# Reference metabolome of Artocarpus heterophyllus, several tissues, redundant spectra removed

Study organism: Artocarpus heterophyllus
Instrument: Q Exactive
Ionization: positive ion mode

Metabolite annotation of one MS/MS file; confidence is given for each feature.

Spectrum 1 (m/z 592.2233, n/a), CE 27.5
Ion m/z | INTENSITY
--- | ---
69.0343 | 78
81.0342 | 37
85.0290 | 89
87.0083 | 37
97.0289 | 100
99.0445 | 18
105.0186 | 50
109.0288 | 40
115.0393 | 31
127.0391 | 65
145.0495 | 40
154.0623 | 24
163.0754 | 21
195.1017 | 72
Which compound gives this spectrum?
Likely formula C25H34O15 ([M+NH4]+, ion C25H38NO15+). Confidence 0.99.
Peak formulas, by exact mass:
- 69.0343 = C4H5O+
- 81.0342 = C5H5O+
- 85.0290 = C4H5O2+
- 87.0083 = C3H3O3+
- 97.0289 = C5H5O2+
- 99.0445 = C5H7O2+
- 105.0186 = C3H5O4+
- 109.0288 = C6H5O2+
- 115.0393 = C5H7O3+
- 127.0391 = C6H7O3+
- 145.0495 = C6H9O4+
- 154.0623 = C8H10O3+•
- 163.0754 = C10H11O2+
- 195.1017 = C11H15O3+

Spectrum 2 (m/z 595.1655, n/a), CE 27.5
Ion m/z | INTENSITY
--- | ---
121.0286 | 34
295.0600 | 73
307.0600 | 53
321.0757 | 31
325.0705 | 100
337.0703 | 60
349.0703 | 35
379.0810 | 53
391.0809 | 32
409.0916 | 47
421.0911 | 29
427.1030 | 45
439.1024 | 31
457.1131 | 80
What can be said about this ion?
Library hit: Vicenin 2; C27H30O15; [M+H]+; c1(O)c(C2OC(CO)C(O)C(O)C2O)c(O)c(C2OC(CO)C(O)C(O)C2O)c2oc(-c3ccc(O)cc3)cc(=O)c12. The spectrum does not separate it from 5,7-dihydroxy-3-(4-hydroxyphenyl)-6,8-bis[3,4,5-trihydroxy-6-(hydroxymethyl)oxan-2-yl]chromen-4-one (O=c1c(-c2ccc(O)cc2)coc2c(C3OC(CO)C(O)C(O)C3O)c(O)c(C3OC(CO)C(O)C(O)C3O)c(O)c12).
Peak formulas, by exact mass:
- 121.0286 = C7H5O2+
- 295.0600 = C17H11O5+
- 307.0600 = C18H11O5+
- 321.0757 = C19H13O5+
- 325.0705 = C18H13O6+
- 427.1030 = C22H19O9+
- 457.1131 = C23H21O10+

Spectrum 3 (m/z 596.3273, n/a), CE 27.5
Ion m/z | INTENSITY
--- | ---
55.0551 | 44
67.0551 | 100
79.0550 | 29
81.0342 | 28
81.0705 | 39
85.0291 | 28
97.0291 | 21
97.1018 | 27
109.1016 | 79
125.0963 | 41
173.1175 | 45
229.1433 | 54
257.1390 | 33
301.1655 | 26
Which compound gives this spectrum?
Likely formula C27H46O13 ([M+NH4]+, ion C27H50NO13+). Confidence 0.93.
Peak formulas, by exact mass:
- 55.0551 = C4H7+
- 67.0551 = C5H7+
- 79.0550 = C6H7+
- 81.0342 = C5H5O+
- 81.0705 = C6H9+
- 85.0291 = C4H5O2+
- 97.0291 = C5H5O2+
- 97.1018 = C7H13+
- 109.1016 = C8H13+
- 125.0963 = C8H13O+
- 173.1175 = C9H17O3+
- 229.1433 = C12H21O4+
- 257.1390 = C13H21O5+
- 301.1655 = C15H25O6+

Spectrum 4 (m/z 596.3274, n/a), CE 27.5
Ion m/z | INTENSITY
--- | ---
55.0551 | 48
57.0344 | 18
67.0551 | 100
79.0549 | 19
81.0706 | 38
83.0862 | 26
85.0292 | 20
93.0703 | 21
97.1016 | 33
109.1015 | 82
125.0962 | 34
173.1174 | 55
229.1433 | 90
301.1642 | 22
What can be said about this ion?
Likely formula C27H46O13 ([M+NH4]+, ion C27H50NO13+). Confidence 0.93.
Peak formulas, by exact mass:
- 55.0551 = C4H7+
- 57.0344 = C3H5O+
- 67.0551 = C5H7+
- 79.0549 = C6H7+
- 81.0706 = C6H9+
- 83.0862 = C6H11+
- 85.0292 = C4H5O2+
- 93.0703 = C7H9+
- 97.1016 = C7H13+
- 109.1015 = C8H13+
- 125.0962 = C8H13O+
- 173.1174 = C9H17O3+
- 229.1433 = C12H21O4+
- 301.1642 = C15H25O6+

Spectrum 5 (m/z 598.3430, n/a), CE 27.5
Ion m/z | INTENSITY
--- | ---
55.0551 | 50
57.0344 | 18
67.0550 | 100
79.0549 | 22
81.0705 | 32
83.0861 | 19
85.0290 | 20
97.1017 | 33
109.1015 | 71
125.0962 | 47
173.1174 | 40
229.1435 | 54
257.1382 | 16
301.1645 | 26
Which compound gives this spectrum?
Likely formula C27H48O13 ([M+NH4]+, ion C27H52NO13+). Confidence 0.97.
Peak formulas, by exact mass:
- 55.0551 = C4H7+
- 57.0344 = C3H5O+
- 67.0550 = C5H7+
- 79.0549 = C6H7+
- 81.0705 = C6H9+
- 83.0861 = C6H11+
- 85.0290 = C4H5O2+
- 97.1017 = C7H13+
- 109.1015 = C8H13+
- 125.0962 = C8H13O+
- 173.1174 = C9H17O3+
- 229.1435 = C12H21O4+
- 257.1382 = C13H21O5+
- 301.1645 = C15H25O6+

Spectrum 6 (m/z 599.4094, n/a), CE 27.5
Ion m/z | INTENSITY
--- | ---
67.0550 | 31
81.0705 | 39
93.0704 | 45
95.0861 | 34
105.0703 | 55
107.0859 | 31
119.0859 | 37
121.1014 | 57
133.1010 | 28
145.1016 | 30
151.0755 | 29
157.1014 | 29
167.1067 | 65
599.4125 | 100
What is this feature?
Composition C40H55O4+; not identified further. Confidence 0.94.
Peak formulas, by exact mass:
- 67.0550 = C5H7+
- 81.0705 = C6H9+
- 93.0704 = C7H9+
- 95.0861 = C7H11+
- 105.0703 = C8H9+
- 107.0859 = C8H11+
- 119.0859 = C9H11+
- 121.1014 = C9H13+
- 133.1010 = C10H13+
- 145.1016 = C11H13+
- 151.0755 = C9H11O2+
- 157.1014 = C12H13+
- 167.1067 = C10H15O2+
- 599.4125 = precursor

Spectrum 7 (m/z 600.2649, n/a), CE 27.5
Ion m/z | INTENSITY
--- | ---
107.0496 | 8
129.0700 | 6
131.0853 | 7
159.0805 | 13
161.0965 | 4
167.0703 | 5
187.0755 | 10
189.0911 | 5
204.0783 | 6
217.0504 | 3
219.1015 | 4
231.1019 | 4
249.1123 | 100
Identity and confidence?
Likely formula C28H38O13 ([M+NH4]+, ion C28H42NO13+). Likely class: Lignan glycosides. Confidence 0.97.
Peak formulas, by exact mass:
- 107.0496 = C7H7O+
- 129.0700 = C10H9+
- 131.0853 = C10H11+
- 159.0805 = C11H11O+
- 167.0703 = C9H11O3+
- 187.0755 = C12H11O2+
- 189.0911 = C12H13O2+
- 249.1123 = C14H17O4+
Possible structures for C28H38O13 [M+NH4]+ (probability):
- Lyoniresinol 9'-glucoside, COc1cc(C2c3c(cc(OC)c(O)c3OC)CC(CO)C2COC2OC(CO)C(O)C(O)C2O)cc(OC)c1O 0.26
- Lyoniresinol 9-glucoside, COc1cc(C2c3c(cc(OC)c(O)c3OC)CC(COC3OC(CO)C(O)C(O)C3O)C2CO)cc(OC)c1O 0.07
- none of these 0.67

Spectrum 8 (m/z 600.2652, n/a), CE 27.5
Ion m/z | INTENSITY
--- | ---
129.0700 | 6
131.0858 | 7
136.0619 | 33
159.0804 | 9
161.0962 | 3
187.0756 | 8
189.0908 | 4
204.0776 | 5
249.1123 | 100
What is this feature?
Likely formula C28H38O13 ([M+NH4]+, ion C28H42NO13+). Likely class: Lignan glycosides. Confidence 0.97.
Peak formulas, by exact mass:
- 129.0700 = C10H9+
- 131.0858 = C10H11+
- 159.0804 = C11H11O+
- 187.0756 = C12H11O2+
- 249.1123 = C14H17O4+
Possible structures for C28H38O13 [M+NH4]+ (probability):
- Lyoniresinol 9'-glucoside, COc1cc(C2c3c(cc(OC)c(O)c3OC)CC(CO)C2COC2OC(CO)C(O)C(O)C2O)cc(OC)c1O 0.26
- Lyoniresinol 9-glucoside, COc1cc(C2c3c(cc(OC)c(O)c3OC)CC(COC3OC(CO)C(O)C(O)C3O)C2CO)cc(OC)c1O 0.07
- none of these 0.67

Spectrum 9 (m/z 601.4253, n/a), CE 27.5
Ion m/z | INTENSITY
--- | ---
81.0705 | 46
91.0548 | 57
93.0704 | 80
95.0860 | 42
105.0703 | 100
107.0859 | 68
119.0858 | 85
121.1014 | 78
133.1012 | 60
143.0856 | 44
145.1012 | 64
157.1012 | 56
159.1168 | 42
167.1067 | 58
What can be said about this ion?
Composition C40H57O4+; not identified further. Likely class: Prenol lipids. Confidence 0.99.
Peak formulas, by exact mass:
- 81.0705 = C6H9+
- 91.0548 = C7H7+
- 93.0704 = C7H9+
- 95.0860 = C7H11+
- 105.0703 = C8H9+
- 107.0859 = C8H11+
- 119.0858 = C9H11+
- 121.1014 = C9H13+
- 133.1012 = C10H13+
- 143.0856 = C11H11+
- 145.1012 = C11H13+
- 157.1012 = C12H13+
- 159.1168 = C12H15+
- 167.1067 = C10H15O2+

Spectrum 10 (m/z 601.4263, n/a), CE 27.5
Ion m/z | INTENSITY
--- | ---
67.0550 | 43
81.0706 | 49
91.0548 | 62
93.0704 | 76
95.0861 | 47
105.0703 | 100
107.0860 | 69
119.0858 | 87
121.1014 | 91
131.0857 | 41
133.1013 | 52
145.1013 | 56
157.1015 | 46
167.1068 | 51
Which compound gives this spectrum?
Composition C40H57O4+; not identified further. Confidence 0.99.
Peak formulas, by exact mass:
- 67.0550 = C5H7+
- 81.0706 = C6H9+
- 91.0548 = C7H7+
- 93.0704 = C7H9+
- 95.0861 = C7H11+
- 105.0703 = C8H9+
- 107.0860 = C8H11+
- 119.0858 = C9H11+
- 121.1014 = C9H13+
- 131.0857 = C10H11+
- 133.1013 = C10H13+
- 145.1013 = C11H13+
- 157.1015 = C12H13+
- 167.1068 = C10H15O2+

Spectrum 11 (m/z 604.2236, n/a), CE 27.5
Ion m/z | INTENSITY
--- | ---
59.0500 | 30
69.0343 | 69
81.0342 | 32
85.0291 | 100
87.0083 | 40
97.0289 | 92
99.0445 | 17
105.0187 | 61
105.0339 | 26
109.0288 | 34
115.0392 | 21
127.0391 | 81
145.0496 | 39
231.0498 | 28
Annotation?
Likely formula C26H34O15 ([M+NH4]+, ion C26H38NO15+). Confidence 0.92.
Peak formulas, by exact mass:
- 59.0500 = C3H7O+
- 69.0343 = C4H5O+
- 81.0342 = C5H5O+
- 85.0291 = C4H5O2+
- 87.0083 = C3H3O3+
- 97.0289 = C5H5O2+
- 99.0445 = C5H7O2+
- 105.0187 = C3H5O4+
- 105.0339 = C7H5O+
- 109.0288 = C6H5O2+
- 115.0392 = C5H7O3+
- 127.0391 = C6H7O3+
- 145.0496 = C6H9O4+
- 231.0498 = C9H11O7+

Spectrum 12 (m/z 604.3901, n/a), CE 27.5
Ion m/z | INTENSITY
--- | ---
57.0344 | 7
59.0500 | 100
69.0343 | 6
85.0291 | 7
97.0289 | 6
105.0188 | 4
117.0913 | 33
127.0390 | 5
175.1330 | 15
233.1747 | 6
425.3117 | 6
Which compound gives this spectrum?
Likely formula C27H54O13 ([M+NH4]+, ion C27H58NO13+). Confidence 0.98.
Peak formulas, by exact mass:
- 57.0344 = C3H5O+
- 59.0500 = C3H7O+
- 69.0343 = C4H5O+
- 85.0291 = C4H5O2+
- 97.0289 = C5H5O2+
- 105.0188 = C3H5O4+
- 117.0913 = C6H13O2+
- 127.0390 = C6H7O3+
- 175.1330 = C9H19O3+
- 233.1747 = C12H25O4+
- 425.3117 = C21H45O8+

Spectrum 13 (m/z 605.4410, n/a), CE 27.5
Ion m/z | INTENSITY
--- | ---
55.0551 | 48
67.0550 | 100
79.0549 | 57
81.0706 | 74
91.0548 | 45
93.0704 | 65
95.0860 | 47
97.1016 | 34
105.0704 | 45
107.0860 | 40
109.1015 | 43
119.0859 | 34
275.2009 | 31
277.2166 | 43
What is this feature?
Composition C36H61O7+; not identified further. Confidence 0.93.
Peak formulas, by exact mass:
- 55.0551 = C4H7+
- 67.0550 = C5H7+
- 79.0549 = C6H7+
- 81.0706 = C6H9+
- 91.0548 = C7H7+
- 93.0704 = C7H9+
- 95.0860 = C7H11+
- 97.1016 = C7H13+
- 105.0704 = C8H9+
- 107.0860 = C8H11+
- 109.1015 = C8H13+
- 119.0859 = C9H11+
- 275.2009 = C18H27O2+
- 277.2166 = C18H29O2+

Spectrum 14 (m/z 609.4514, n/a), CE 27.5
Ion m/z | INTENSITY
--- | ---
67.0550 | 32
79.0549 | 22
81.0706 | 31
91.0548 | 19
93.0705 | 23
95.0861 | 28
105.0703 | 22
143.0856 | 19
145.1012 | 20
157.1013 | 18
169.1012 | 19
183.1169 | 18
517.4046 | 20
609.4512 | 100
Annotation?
Composition C39H61O5+; not identified further. Confidence 0.95.
Peak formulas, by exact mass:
- 67.0550 = C5H7+
- 79.0549 = C6H7+
- 81.0706 = C6H9+
- 91.0548 = C7H7+
- 93.0705 = C7H9+
- 95.0861 = C7H11+
- 105.0703 = C8H9+
- 143.0856 = C11H11+
- 145.1012 = C11H13+
- 157.1013 = C12H13+
- 169.1012 = C13H13+
- 183.1169 = C14H15+
- 517.4046 = C36H53O2+ (loss of C3H8O3)
- 609.4512 = precursor

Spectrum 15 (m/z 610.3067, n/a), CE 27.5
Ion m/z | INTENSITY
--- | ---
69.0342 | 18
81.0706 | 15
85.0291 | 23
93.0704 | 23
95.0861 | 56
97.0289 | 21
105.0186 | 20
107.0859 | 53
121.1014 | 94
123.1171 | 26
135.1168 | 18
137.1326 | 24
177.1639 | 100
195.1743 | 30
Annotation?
Level 3: related to the [M+NH4]+ ion of a known compound, CC(O)C=CC1C(C)CC(OC2OC(COC3OCC(O)(CO)C3O)C(O)C(O)C2O)CC1(C)C, with +C3H2O3 (+86.0004 Da). Ion C27H48NO14+, neutral C27H44O14. Suggests a malonyl group added. The scaffold is a hypothesis.
Peak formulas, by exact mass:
- 69.0342 = C4H5O+
- 81.0706 = C6H9+
- 85.0291 = C4H5O2+
- 93.0704 = C7H9+
- 95.0861 = C7H11+
- 97.0289 = C5H5O2+
- 107.0859 = C8H11+
- 121.1014 = C9H13+
- 123.1171 = C9H15+
- 135.1168 = C10H15+
- 137.1326 = C10H17+
- 177.1639 = C13H21+
- 195.1743 = C13H23O+

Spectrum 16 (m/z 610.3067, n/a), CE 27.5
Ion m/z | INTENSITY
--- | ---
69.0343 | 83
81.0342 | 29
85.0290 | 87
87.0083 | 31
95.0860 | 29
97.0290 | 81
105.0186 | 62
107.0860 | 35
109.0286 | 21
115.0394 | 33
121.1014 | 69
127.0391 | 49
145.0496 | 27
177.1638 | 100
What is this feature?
Likely formula C27H44O14 ([M+NH4]+, ion C27H48NO14+). Confidence 0.99.
Peak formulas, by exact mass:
- 69.0343 = C4H5O+
- 81.0342 = C5H5O+
- 85.0290 = C4H5O2+
- 87.0083 = C3H3O3+
- 95.0860 = C7H11+
- 97.0290 = C5H5O2+
- 105.0186 = C3H5O4+
- 107.0860 = C8H11+
- 109.0286 = C6H5O2+
- 115.0394 = C5H7O3+
- 121.1014 = C9H13+
- 127.0391 = C6H7O3+
- 145.0496 = C6H9O4+
- 177.1638 = C13H21+

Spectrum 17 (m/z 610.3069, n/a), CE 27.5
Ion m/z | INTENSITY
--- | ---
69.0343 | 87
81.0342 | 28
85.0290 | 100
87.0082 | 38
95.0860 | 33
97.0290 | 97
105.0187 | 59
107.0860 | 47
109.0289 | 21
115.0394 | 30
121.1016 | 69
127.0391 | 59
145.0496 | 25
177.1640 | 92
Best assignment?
Composition C27H48NO14+; not identified further. Confidence 1.00.
Peak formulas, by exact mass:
- 69.0343 = C4H5O+
- 81.0342 = C5H5O+
- 85.0290 = C4H5O2+
- 87.0082 = C3H3O3+
- 95.0860 = C7H11+
- 97.0290 = C5H5O2+
- 105.0187 = C3H5O4+
- 107.0860 = C8H11+
- 109.0289 = C6H5O2+
- 115.0394 = C5H7O3+
- 121.1016 = C9H13+
- 127.0391 = C6H7O3+
- 145.0496 = C6H9O4+
- 177.1640 = C13H21+

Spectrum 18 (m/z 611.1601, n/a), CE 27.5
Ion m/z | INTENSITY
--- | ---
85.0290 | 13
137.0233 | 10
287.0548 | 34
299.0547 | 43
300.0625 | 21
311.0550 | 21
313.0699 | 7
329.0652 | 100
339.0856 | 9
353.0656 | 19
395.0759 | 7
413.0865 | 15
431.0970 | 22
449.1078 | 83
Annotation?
Composition C27H31O16+; not identified further. Confidence 1.00.
Peak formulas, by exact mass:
- 85.0290 = C4H5O2+
- 137.0233 = C7H5O3+
- 287.0548 = C15H11O6+
- 299.0547 = C16H11O6+
- 300.0625 = C16H12O6+•
- 311.0550 = C17H11O6+
- 329.0652 = C17H13O7+
- 353.0656 = C19H13O7+
- 413.0865 = C21H17O9+
- 431.0970 = C21H19O10+
- 449.1078 = C21H21O11+

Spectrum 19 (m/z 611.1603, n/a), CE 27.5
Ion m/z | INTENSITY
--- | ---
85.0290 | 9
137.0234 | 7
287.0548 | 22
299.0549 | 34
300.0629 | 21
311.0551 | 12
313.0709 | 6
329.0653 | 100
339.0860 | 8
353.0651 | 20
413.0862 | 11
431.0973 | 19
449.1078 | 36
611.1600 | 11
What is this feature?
[M+H]+ of C27H30O16; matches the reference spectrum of C1(c2c(O)cc(O)c3c(=O)cc(-c4ccc(O)c(O)c4)oc23)OC(CO)C(O)C(O)C1OC1OC(CO)C(O)C(O)C1O. No standard was run, so an isomer is possible. Belongs to Flavonoids.
Peak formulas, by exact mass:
- 85.0290 = C4H5O2+
- 137.0234 = C7H5O3+
- 287.0548 = C15H11O6+
- 299.0549 = C16H11O6+
- 300.0629 = C16H12O6+•
- 311.0551 = C17H11O6+
- 313.0709 = C17H13O6+
- 329.0653 = C17H13O7+
- 339.0860 = C19H15O6+
- 431.0973 = C21H19O10+
- 449.1078 = C21H21O11+
- 611.1600 = precursor

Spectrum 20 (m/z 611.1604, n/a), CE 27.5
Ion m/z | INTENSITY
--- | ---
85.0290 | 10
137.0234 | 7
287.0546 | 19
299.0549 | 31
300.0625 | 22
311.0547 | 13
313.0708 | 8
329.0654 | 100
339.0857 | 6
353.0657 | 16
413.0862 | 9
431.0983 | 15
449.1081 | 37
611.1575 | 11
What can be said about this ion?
Composition C27H31O16+; not identified further. Confidence 1.00.
Peak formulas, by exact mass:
- 85.0290 = C4H5O2+
- 137.0234 = C7H5O3+
- 299.0549 = C16H11O6+
- 300.0625 = C16H12O6+•
- 311.0547 = C17H11O6+
- 313.0708 = C17H13O6+
- 329.0654 = C17H13O7+
- 353.0657 = C19H13O7+
- 431.0983 = C21H19O10+
- 449.1081 = C21H21O11+
- 611.1575 = precursor
